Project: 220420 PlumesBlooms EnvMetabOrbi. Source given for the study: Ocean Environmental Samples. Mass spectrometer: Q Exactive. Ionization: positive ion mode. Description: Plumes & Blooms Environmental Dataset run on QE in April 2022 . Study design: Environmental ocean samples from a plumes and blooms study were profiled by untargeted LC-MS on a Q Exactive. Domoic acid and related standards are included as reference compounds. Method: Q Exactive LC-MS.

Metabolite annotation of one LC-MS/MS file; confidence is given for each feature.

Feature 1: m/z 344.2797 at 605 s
10-30%: 313.2010 107.0857 [C8H11+] 121.1014 [C9H13+] 109.1013 [C8H13+] 277.2162 [C18H29O2+] 95.0857 [C7H11+] 294.2147 81.0701 [C6H9+] 267.1964 [C16H27O3+] 277.1801 249.1855 [C16H25O2+] 93.0700 [C7H9+] 295.1907 119.0856 [C9H11+] 199.0885 135.1169 [C10H15+] 95.0492 [C6H7O+] 179.1069 [C11H15O2+] | >30%: 309.2425 [C19H33O3+] 165.0911 [C10H13O2+] 291.2317 [C19H31O2+] 193.0860
Annotation?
C19H38NO4+; most likely C19H34O4 as [M+NH4]+. No structure assigned.

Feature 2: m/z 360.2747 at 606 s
10-30%: 325.2393 123.1169 [C9H15+] 147.1169 [C11H15+] 121.1013 [C9H13+] 135.1169 [C10H15+] 165.1275 [C11H17O+] 133.1013 [C10H13+] 249.2215 [C17H29O+] 149.1326 [C11H17+] 137.1325 [C10H17+] 151.1118 [C10H15O+] 107.0856 [C8H11+] | >30%: 293.2112 [C18H29O3+] 279.2320 [C18H31O2+] 95.0856 [C7H11+] 265.2163 [C17H29O2+] 81.0701 [C6H9+] 275.2007 [C18H27O2+] 311.2221 [C18H31O4+] 247.2057 [C17H27O+] 109.1013 [C8H13+] 229.1953 [C17H25+]
Annotation?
C19H38NO5+; most likely C19H34O5 as [M+NH4]+. No structure assigned.

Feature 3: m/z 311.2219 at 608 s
10-30%: 133.1013 [C10H13+] 247.1697 [C16H23O2+] 261.2214 147.1169 [C11H15+] 251.2009 [C16H27O2+] 161.1328 [C12H17+] 159.1170 [C12H15+] 97.1013 [C7H13+] | >30%: 95.0857 [C7H11+] 279.1958 [C17H27O3+] 81.0702 [C6H9+] 279.2318 109.1013 [C8H13+] 121.1014 [C9H13+] 265.1591 135.1170 [C10H15+] 107.0856 [C8H11+] 297.2062 [C17H29O4+] 111.0441 [C6H7O2+] 223.2059 [C15H27O+] 93.0700 [C7H9+] 123.1170 [C9H15+]
Best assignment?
Composition C18H31O4+; not identified further. Possibly an in-source product of 2.

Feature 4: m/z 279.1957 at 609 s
<10%: 135.1169 [C10H15+] 107.0856 [C8H11+] 119.0856 [C9H11+] 133.1013 [C10H13+] 93.0700 [C7H9+] | 10-30%: 201.1640 [C15H21+] 145.1013 [C11H13+] 159.1169 [C12H15+] 279.1962 [C17H27O3+ (precursor)] 95.0857 [C7H11+] 189.1276 [C13H17O+] 211.1484 [C16H19+] 81.0702 [C6H9+] 163.1120 [C11H15O+] 109.1013 [C8H13+] 205.1224 [C13H17O2+] 143.0858 [C11H11+] 193.1225 [C12H17O2+] 121.1014 [C9H13+] | >30%: 247.1695 [C16H23O2+] 219.1747 [C15H23O+] 229.1590 [C16H21O+]
Identity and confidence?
Composition C17H27O3+; not identified further.

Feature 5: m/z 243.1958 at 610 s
<10%: 93.0700 [C7H9+] 133.1013 [C10H13+] 147.1167 [C11H15+] 111.0806 [C7H11O+] 119.0858 [C9H11+] 193.1588 [C13H21O+] 183.1746 [C12H23O+] 107.0857 [C8H11+] 156.1382 105.0698 [C8H9+] | 10-30%: 175.1484 [C13H19+] 165.1640 [C12H21+] 123.1170 [C9H15+] 135.1170 211.1692 [C13H23O2+] 97.1014 [C7H13+] | >30%: 229.1801 [C13H25O3+] 95.0856 [C7H11+] 130.1592 109.1013 [C8H13+] 83.0857 [C6H11+] 81.0701 [C6H9+]
Identity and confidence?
C14H27O3+; most likely C14H26O3 as [M+H]+. No structure assigned.
Ranked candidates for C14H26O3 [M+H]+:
- methyl 11-oxotridecanoate, CCC(=O)CCCCCCCCCC(=O)OC (0.13)
- something else (0.87)
